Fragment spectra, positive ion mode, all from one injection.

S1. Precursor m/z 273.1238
{91.055=50 [C7H7+] 93.070=64 [C7H9+] 97.029=51 [C5H5O2+] 107.050=45 [C7H7O+] 108.045=239 [C6H6NO+] 110.060=48 [C6H8NO+] 120.081=305 [C8H10N+] 121.065=1000 [C8H9O+] 122.069=80 126.056=276 [C6H8NO2+] 130.050=22 133.065=128 [C9H9O+] 135.055=54 [C7H7N2O+] 166.086=93 [C9H12NO2+] 199.061=22 215.037=22 227.118=274 [C14H15N2O+ loss of CH2O2] 228.102=362 [C14H14NO2+ loss of CH3NO] 229.106=43 230.118=214 [C14H16NO2+ loss of HNCO] 255.114=107 [C15H15N2O2+ loss of H2O] 256.097=236 [C15H14NO3+ loss of NH3] 257.101=63 273.124=523 [C15H17N2O3+ precursor]}
Result: Ion C15H17N2O3+, likely [M+H]+ of C15H16N2O3; structure open. Estimated probability 0.98. It comes off at 315 s.
Chance of each structure for C15H16N2O3 [M+H]+: 5-amino-2-hydroxy-N-[2-(4-hydroxyphenyl)ethyl]benzamide, Nc1ccc(O)c(C(=O)NCCc2ccc(O)cc2)c1, p=0.10; other, p=0.90

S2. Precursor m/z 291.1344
{60.045=36 146.060=41 [C9H8NO+] 164.071=46 [C9H10NO2+] 166.086=41 [C9H12NO2+] 185.108=69 [C12H13N2+] 186.115=57 188.071=136 [C11H10NO2+] 199.124=22 205.098=60 [C11H13N2O2+ loss of C4H6O2] 213.103=191 [C13H13N2O+ loss of C2H6O3] 214.110=430 [C13H14N2O+•] 215.114=78 227.117=21 232.061=24 246.059=25 273.124=1000 [C15H17N2O3+ loss of H2O] 274.128=259 291.135=770 [C15H19N2O4+ precursor]}
Result: Ion C15H19N2O4+, likely [M+H]+ of C15H18N2O4; structure open. Estimated probability 0.90. It comes off at 324 s.

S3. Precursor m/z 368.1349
{69.034=82 [C4H5O+] 70.066=187 [C4H8N+] 72.045=57 [C3H6NO+] 80.050=151 [C5H6N+] 81.034=140 [C5H5O+] 84.045=83 [C4H6NO+] 85.029=104 [C4H5O2+] 91.055=203 [C7H7+] 96.045=121 [C5H6NO+] 97.029=530 [C5H5O2+] 98.061=166 [C5H8NO+] 99.045=55 [C5H7O2+] 107.049=92 [C7H7O+] 108.045=1000 [C6H6NO+] 109.029=68 [C6H5O2+] 109.048=68 117.070=136 [C9H9+] 123.045=55 [C7H7O2+] 126.055=756 [C6H8NO2+] 127.039=91 [C6H7O3+] 127.059=62 144.066=322 [C6H10NO3+] 145.065=134 [C10H9O+] 162.077=62 [C6H12NO4+] 229.120=53 350.124=450 [C17H20NO7+ loss of H2O] 351.126=157 368.132=395 [C17H22NO8+ precursor]}
Result: Ion formula C17H22NO8+; adduct and structure open. Estimated probability 0.95. It comes off at 340 s.

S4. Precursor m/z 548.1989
{69.034=121 [C4H5O+] 81.034=144 [C5H5O+] 84.045=96 [C4H6NO+] 85.029=185 [C4H5O2+] 91.055=249 [C7H7+] 96.045=122 [C5H6NO+] 97.029=264 [C5H5O2+] 108.045=171 [C6H6NO+] 117.070=142 [C9H9+] 122.061=129 [C7H8NO+] 126.055=200 [C6H8NO2+] 127.040=115 [C6H7O3+] 138.056=131 [C7H8NO2+] 144.066=147 [C6H10NO3+] 145.065=127 [C10H9O+] 156.066=139 [C7H10NO3+] 162.077=102 [C6H12NO4+] 174.076=117 [C7H12NO4+] 240.087=111 [C11H14NO5+] 252.087=114 [C12H14NO5+] 270.098=120 288.109=122 [C12H18NO7+] 494.167=179 [C23H28NO11+ loss of 3 H2O] 512.178=593 [C23H30NO12+ loss of 2 H2O] 513.180=161 530.188=638 [C23H32NO13+ loss of H2O] 531.190=174 548.200=1000 [C23H34NO14+ precursor]}
Result: Best ion formula, uncertain: C23H34NO14+. Estimated probability 0.79. It comes off at 328 s.

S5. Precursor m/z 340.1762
{70.066=31 85.029=89 [C4H5O2+] 91.055=91 [C7H7+] 95.061=32 97.029=38 98.061=72 [C5H8NO+] 105.019=29 107.050=204 [C7H7O+] 110.060=33 111.056=36 116.071=38 124.076=38 127.040=27 137.060=36 152.071=75 [C8H10NO2+] 160.076=35 162.103=32 170.081=87 [C8H12NO3+] 174.127=32 178.086=29 188.092=1000 [C8H14NO4+] 189.095=89 207.077=32 234.088=42 304.155=213 [C17H22NO4+ loss of 2 H2O] 322.165=292 [C17H24NO5+ loss of H2O] 323.168=106 340.176=469 [C17H26NO6+ precursor]}
Result: Ion C17H26NO6+, likely [M+H]+ of C17H25NO6; structure open. Estimated probability 0.83. It comes off at 308 s.

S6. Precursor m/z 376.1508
{69.034=47 [C4H5O+] 70.066=39 83.061=42 [C4H7N2+] 85.029=84 [C4H5O2+] 91.055=82 [C7H7+] 97.029=38 107.050=93 [C7H7O+] 109.077=94 [C6H9N2+] 117.070=43 [C9H9+] 124.087=1000 [C6H10N3+] 125.091=73 127.040=70 [C6H7O3+] 129.055=167 [C6H9O3+] 133.062=43 [C4H9N2O3+] 137.060=450 [C8H9O2+] 138.055=70 138.064=52 145.066=55 [C10H9O+] 170.093=764 [C7H12N3O2+] 171.097=70 179.071=244 [C10H11O3+] 300.088=36 317.116=65 330.145=78 341.124=84 342.094=33 358.143=50 [C18H20N3O5+ loss of H2O] 376.152=649 [C18H22N3O6+ precursor]}
Result: Ion C18H22N3O6+, likely [M+H]+ of C18H21N3O6; structure open. Class: Carboxylic acids and derivatives. Estimated probability 0.84. It comes off at 330 s.

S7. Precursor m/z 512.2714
{61.029=28 69.034=41 [C4H5O+] 69.071=37 81.071=30 85.029=374 [C4H5O2+] 91.055=40 93.071=752 [C7H9+] 94.074=41 95.086=115 [C7H11+] 97.029=82 [C5H5O2+] 97.066=27 107.086=251 [C8H11+] 109.029=33 109.102=792 [C8H13+] 110.105=61 127.039=106 [C6H7O3+] 135.117=1000 [C10H15+] 136.121=111 145.050=144 [C6H9O4+] 153.128=695 [C10H17O+] 154.131=62 163.060=39 279.160=29 297.170=500 298.174=88 315.181=122 [C16H27O6+] 325.113=90 512.274=58 [C22H42NO12+ precursor]}
Result: Ion C22H42NO12+, likely [M+NH4]+ of C22H38O12; structure open. Estimated probability 0.96. It comes off at 327 s.

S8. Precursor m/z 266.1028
{84.045=39 87.045=22 100.076=130 [C5H10NO+] 105.070=20 107.050=29 109.065=21 114.056=48 [C5H8NO2+] 122.037=21 137.060=1000 [C8H9O2+] 138.064=104 142.050=66 [C6H8NO3+] 161.060=23 164.071=31 220.134=34 221.130=24 248.092=22 248.114=40 266.104=67 [C13H16NO5+ precursor]}
Result: Ion formula C13H16NO5+; adduct and structure open. Estimated probability 0.99. It comes off at 327 s.

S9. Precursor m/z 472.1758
{70.066=107 [C4H8N+] 72.081=25 76.022=277 [C2H6NS+] 84.045=426 [C4H6NO+] 86.097=95 [C5H12N+] 96.046=31 96.081=22 107.050=1000 [C7H7O+] 108.053=42 116.017=49 [C4H6NOS+] 119.868=22 124.076=99 [C7H10NO+] 130.087=25 142.033=138 [C6H8NOS+] 142.086=49 [C7H12NO2+] 144.012=45 [C5H6NO2S+] 162.022=266 [C5H8NO3S+] 170.027=37 170.082=510 [C8H12NO3+] 179.049=546 [C5H11N2O3S+] 188.092=117 [C8H14NO4+] 285.090=196 291.066=49 362.083=28 366.133=26 436.161=39 455.190=45 472.177=609 [C20H30N3O8S+ precursor]}
Result: Ion C20H30N3O8S+, likely [M+H]+ of C20H29N3O8S; structure open. Class: Carboxylic acids and derivatives. Estimated probability 0.91. It comes off at 340 s.

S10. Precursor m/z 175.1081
{70.066=1000 [C4H8N+] 71.069=58 72.045=71 [C3H6NO+] 74.061=155 [C3H8NO+] 80.050=152 [C5H6N+ loss of C2H9NO3] 81.034=154 [C5H5O+ loss of C2H10N2O2] 84.082=86 [C5H10N+ loss of C2H5NO3] 85.029=60 [C4H5O2+ loss of C3H10N2O] 91.055=81 98.985=161 100.040=87 [C4H6NO2+ loss of C3H9NO] 108.045=88 [C6H6NO+ loss of CH9NO2] 112.076=960 [C6H10NO+ loss of CH5NO2] 113.080=93 116.071=184 [C5H10NO2+ loss of C2H5NO] 118.066=79 119.086=65 120.081=64 126.055=60 [C6H8NO2+ loss of CH7NO] 130.066=124 130.087=78 [C6H12NO2+ loss of CH3NO] 133.101=59 134.060=52 146.060=95 148.076=203 158.061=109 158.082=270 [C7H12NO3+ loss of NH3] 175.108=126 [C7H15N2O3+ precursor]}
Result: Ion formula C7H15N2O3+; adduct and structure open. Estimated probability 0.99. It comes off at 337 s.

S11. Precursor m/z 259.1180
{107.050=22 123.045=52 [C7H7O2+] 127.076=28 138.031=32 139.123=44 140.047=69 141.056=27 148.076=95 152.047=40 155.070=119 [C8H11O3+] 166.087=437 167.071=1000 [C9H11O3+ loss of C3H8O3] 168.074=121 170.058=482 [C8H10O4+•] 171.061=54 183.065=29 214.123=351}
Result: Ion C12H19O6+, likely [M+H]+ of C12H18O6; structure open. Class: Benzene and substituted derivatives. Estimated probability 0.95. It comes off at 306 s.
Chance of each structure for C12H18O6 [M+H]+: 3-[4-(hydroxymethyl)-2,6-dimethoxyphenoxy]propane-1,2-diol, COc1cc(CO)cc(OC)c1OCC(O)CO, p=0.30; COc1cc(CO)cc(OC)c1OC(CO)CO (in silico), p=0.06; other, p=0.64

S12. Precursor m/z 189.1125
{69.034=53 [C4H5O+] 81.034=118 [C5H5O+] 81.071=89 [C6H9+] 83.050=59 [C5H7O+] 85.065=135 [C5H9O+] 91.055=44 [C7H7+ loss of C2H10O4] 93.071=198 [C7H9+ loss of C2H8O4] 97.065=277 [C6H9O+ loss of C3H8O3] 98.061=47 101.060=60 [C5H9O2+ loss of C4H8O2] 111.081=44 [C7H11O+ loss of C2H6O3] 115.076=1000 [C6H11O2+ loss of C3H6O2] 116.071=69 116.079=82 120.081=77 126.055=87 129.055=67 [C6H9O3+ loss of C3H8O] 143.071=152 [C7H11O3+ loss of C2H6O] 144.065=57 146.060=81 149.024=476 157.086=306 [C8H13O3+ loss of CH4O] 158.090=42 162.076=97 162.091=51 171.102=112 [C9H15O3+ loss of H2O] 172.097=53 189.110=56}
Result: Ion C9H17O4+, likely [M+H]+ of C9H16O4; structure open. Estimated probability 0.91. It comes off at 312 s.
Chance of each structure for C9H16O4 [M+H]+: Diethyl glutarate, CCOC(=O)CCCC(=O)OCC, p=0.24; other, p=0.76

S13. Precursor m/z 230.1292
{69.034=13 [C4H5O+] 70.066=13 [C4H8N+] 72.082=29 [C4H10N+] 81.034=11 [C5H5O+] 81.071=9 [C6H9+] 86.061=18 [C4H8NO+] 86.097=43 [C5H12N+] 93.070=13 [C7H9+] 94.066=17 [C6H8N+] 97.029=14 98.061=31 [C5H8NO+] 99.045=12 108.045=101 [C6H6NO+] 110.061=51 [C6H8NO+] 121.065=94 [C8H9O+] 122.069=8 123.092=84 [C7H11N2+] 124.095=10 126.055=79 135.092=17 [C8H11N2+ loss of C5H5NO] 153.102=24 [C8H13N2O+ loss of C5H3N] 185.072=9 [C11H9N2O+ loss of C2H7N] 194.082=13 212.092=15 213.068=23 213.102=9 230.129=1000 [C13H16N3O+ precursor]}
Result: Formula only (level 4): C13H15N3O, [M+H]+. It comes off at 323 s.

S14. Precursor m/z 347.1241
{69.034=25 70.066=714 [C4H8N+] 87.045=62 [C4H7O2+] 104.071=60 [C4H10NO2+] 107.050=195 [C7H7O+] 108.053=99 112.087=200 121.065=52 [C8H9O+] 128.071=25 130.087=52 [C6H12NO2+] 134.045=26 137.060=72 [C8H9O2+] 146.061=27 169.077=77 [C11H9N2+] 181.050=25 185.071=58 [C11H9N2O+] 185.118=85 211.087=275 [C13H11N2O+] 212.091=61 235.087=112 [C15H11N2O+] 239.082=201 [C14H11N2O2+] 240.084=56 257.093=137 [C14H13N2O3+ loss of C3H6O3] 283.108=62 [C16H15N2O3+ loss of CH2O2 + H2O] 285.088=147 [C15H13N2O4+ loss of C2H6O2] 329.114=904 [C17H17N2O5+ loss of H2O] 330.116=245 347.125=1000 [C17H19N2O6+ precursor]}
Result: Ion C17H19N2O6+, likely [M+H]+ of C17H18N2O6; structure open. Estimated probability 0.92. It comes off at 331 s.
Chance of each structure for C17H18N2O6 [M+H]+: O=C(c1nccc2c1[nH]c1ccccc12)C(O)C(O)C(O)C(O)CO (in silico), p=0.12; other, p=0.88

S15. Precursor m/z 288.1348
{83.061=27 95.061=41 [C5H7N2+] 105.070=135 [C8H9+] 107.050=23 110.072=1000 [C5H8N3+] 111.075=58 120.081=54 [C8H10N+] 123.045=41 [C7H7O2+] 156.077=445 [C6H10N3O2+] 157.081=31 166.087=41 [C9H12NO2+] 242.130=83 [C14H16N3O+ loss of CH2O2] 242.175=33 270.124=37 288.135=368 [C15H18N3O3+ precursor]}
Result: Ion formula C15H18N3O3+; adduct and structure open. Class: Carboxylic acids and derivatives. Estimated probability 0.99. It comes off at 332 s.

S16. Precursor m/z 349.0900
{69.034=21 [C4H5O+] 70.066=18 81.034=18 [C5H5O+] 83.069=7 85.029=56 [C4H5O2+] 87.045=8 [C4H7O2+] 97.029=14 [C5H5O2+] 107.050=13 [C7H7O+] 107.086=40 [C8H11+] 109.029=12 [C6H5O2+] 120.081=13 127.039=54 [C6H7O3+] 135.117=172 [C10H15+] 137.060=35 [C8H9O2+] 145.050=9 [C6H9O4+] 152.901=9 153.092=10 [C9H13O2+] 171.102=9 [C9H15O3+] 185.043=180 [C6H10NaO5+] 186.045=12 187.037=46 [C9H8NaO3+] 187.061=17 [C8H11O5+] 205.048=10 [C9H10NaO4+] 209.193=9 214.061=11 256.217=9 349.090=1000 [C15H18NaO8+ precursor]}
Result: Ion C15H18NaO8+, likely [M+Na]+ of C15H18O8; structure open. Estimated probability 0.99. It comes off at 323 s.
Chance of each structure for C15H18O8 [M+Na]+: O=C(O)C=Cc1ccc(OC2OC(CO)C(O)C(O)C2O)cc1, p=0.12; other, p=0.88

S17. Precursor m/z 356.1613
{50.019=30 70.066=31 91.054=31 107.050=163 [C7H7O+] 121.065=519 [C8H9O+] 137.059=42 138.055=218 [C7H8NO2+] 139.074=35 144.066=51 [C6H10NO3+] 144.102=38 146.071=66 [C8H8N3+] 148.087=159 [C8H10N3+] 152.071=194 [C8H10NO2+] 168.066=73 [C8H10NO3+] 176.082=241 [C9H10N3O+] 177.055=62 [C10H9O3+] 199.988=35 200.083=43 [C11H10N3O+] 266.131=284 [C16H16N3O+ loss of C3H6O3] 296.140=1000 [C17H18N3O2+ loss of C2H4O2] 297.143=211 310.155=61 320.142=57 [C19H18N3O2+ loss of 2 H2O] 329.172=136 338.152=237 [C19H20N3O3+ loss of H2O] 356.162=564 [C19H22N3O4+ precursor]}
Result: Ion formula C19H22N3O4+; adduct and structure open. Estimated probability 0.98. It comes off at 305 s.

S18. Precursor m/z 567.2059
{70.066=11 85.029=14 91.055=13 107.050=12 167.071=28 [C9H11O3+] 205.048=564 [C9H10NaO4+] 206.051=60 218.056=59 [C10H11NaO4+•] 232.072=38 249.075=25 [C11H14NaO5+] 266.077=27 279.086=47 [C12H16NaO6+] 293.100=150 [C13H18NaO6+] 294.105=28 307.116=148 [C14H20NaO6+] 308.120=12 567.208=1000 [C25H36NaO13+ precursor]}
Result: Ion C25H36NaO13+, likely [M+Na]+ of C25H36O13; structure open. Estimated probability 0.94. It comes off at 332 s.

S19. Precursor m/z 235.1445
{80.050=64 [C5H6N+] 82.066=553 [C5H8N+] 107.050=83 [C7H7O+] 110.097=380 [C7H12N+] 126.056=135 [C6H8NO2+] 131.086=61 [C10H11+] 146.097=321 [C10H12N+ loss of C3H7NO2] 147.100=57 148.112=902 [C10H14N+ loss of C3H5NO2] 149.116=122 159.066=82 160.113=56 [C11H14N+ loss of C2H5NO2] 162.128=133 [C11H16N+ loss of C2H3NO2] 173.120=169 [C12H15N+•] 174.128=1000 [C12H16N+ loss of CH3NO2] 175.132=184 176.071=60 [C10H10NO2+ loss of C3H9N] 177.139=634 [C11H17N2+ loss of C2H2O2] 190.087=64 [C11H12NO2+ loss of C2H7N] 191.155=146 [C12H19N2+ loss of CO2] 194.081=145 208.099=55 217.098=66 218.084=119 218.118=693 [C13H16NO2+ loss of NH3] 219.121=130 219.161=65 235.146=719 [C13H19N2O2+ precursor]}
Result: Ion C13H19N2O2+, likely [M+H]+ of C13H18N2O2; structure open. Estimated probability 0.83. It comes off at 313 s.

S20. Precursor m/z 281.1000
{71.050=11 [C4H7O+] 91.055=5 [C7H7+] 98.061=76 107.049=11 [C7H7O+] 127.040=6 [C6H7O3+] 163.039=11 [C9H7O3+] 167.071=65 [C9H11O3+] 195.065=27 [C10H11O4+ loss of C2H7NaO2] 195.113=6 206.055=131 [C9H11NaO4+•] 207.059=20 224.092=5 263.139=5 264.124=10 281.100=1000 [C12H18NaO6+ precursor]}
Result: Ion C12H18NaO6+, likely [M+Na]+ of C12H18O6; structure open. Estimated probability 0.95. It comes off at 307 s.
Chance of each structure for C12H18O6 [M+Na]+: 3-[4-(hydroxymethyl)-2,6-dimethoxyphenoxy]propane-1,2-diol, COc1cc(CO)cc(OC)c1OCC(O)CO, p=0.20; 3-(3,4,5-trimethoxyphenoxy)propane-1,2-diol, COc1cc(OCC(O)CO)cc(OC)c1OC, p=0.12; COc1cc(CO)cc(OC)c1OC(CO)CO (in silico), p=0.06; other, p=0.62

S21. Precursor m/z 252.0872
{67.055=71 [C5H7+] 69.034=51 [C4H5O+] 79.055=54 [C6H7+] 81.034=47 [C5H5O+] 81.071=261 [C6H9+] 84.045=39 85.029=98 [C4H5O2+] 91.055=1000 [C7H7+] 93.071=35 97.029=89 [C5H5O2+] 98.985=244 105.070=60 [C8H9+] 109.065=124 [C7H9O+] 109.102=191 119.086=37 127.039=39 133.065=70 [C9H9O+] 162.055=37 166.050=98 [C8H8NO3+ loss of C4H6O2] 178.050=173 [C9H8NO3+ loss of C3H6O2] 206.082=216 [C11H12NO3+ loss of CH2O2] 207.085=37 234.077=404 [C12H12NO4+ loss of H2O] 234.126=103 235.080=67 235.109=60 235.133=66 252.087=164 [C12H14NO5+ precursor]}
Result: Ion formula C12H14NO5+; adduct and structure open. Estimated probability 0.99. It comes off at 339 s.

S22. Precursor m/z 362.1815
{69.034=148 [C4H5O+] 81.034=53 [C5H5O+] 84.081=265 85.029=172 [C4H5O2+] 97.029=52 [C5H5O2+] 99.045=37 105.071=63 [C8H9+] 107.050=67 [C7H7O+] 108.044=39 109.029=61 [C6H5O2+] 119.049=34 123.044=39 126.056=44 127.039=42 [C6H7O3+] 133.065=137 [C9H9O+] 134.060=147 137.060=365 [C8H9O2+] 138.055=345 144.102=53 152.071=491 [C8H10NO2+] 165.091=1000 [C10H13O2+] 166.096=44 168.066=67 [C8H10NO3+] 179.071=40 [C10H11O3+] 180.085=39 231.827=38 318.118=158 327.099=41}
Result: Ion formula C16H28NO8+; adduct and structure open. Estimated probability 1.00. It comes off at 314 s.

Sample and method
Organism: Cyrtopodium glutiniferum
MS platform: Q Exactive Plus
Preparation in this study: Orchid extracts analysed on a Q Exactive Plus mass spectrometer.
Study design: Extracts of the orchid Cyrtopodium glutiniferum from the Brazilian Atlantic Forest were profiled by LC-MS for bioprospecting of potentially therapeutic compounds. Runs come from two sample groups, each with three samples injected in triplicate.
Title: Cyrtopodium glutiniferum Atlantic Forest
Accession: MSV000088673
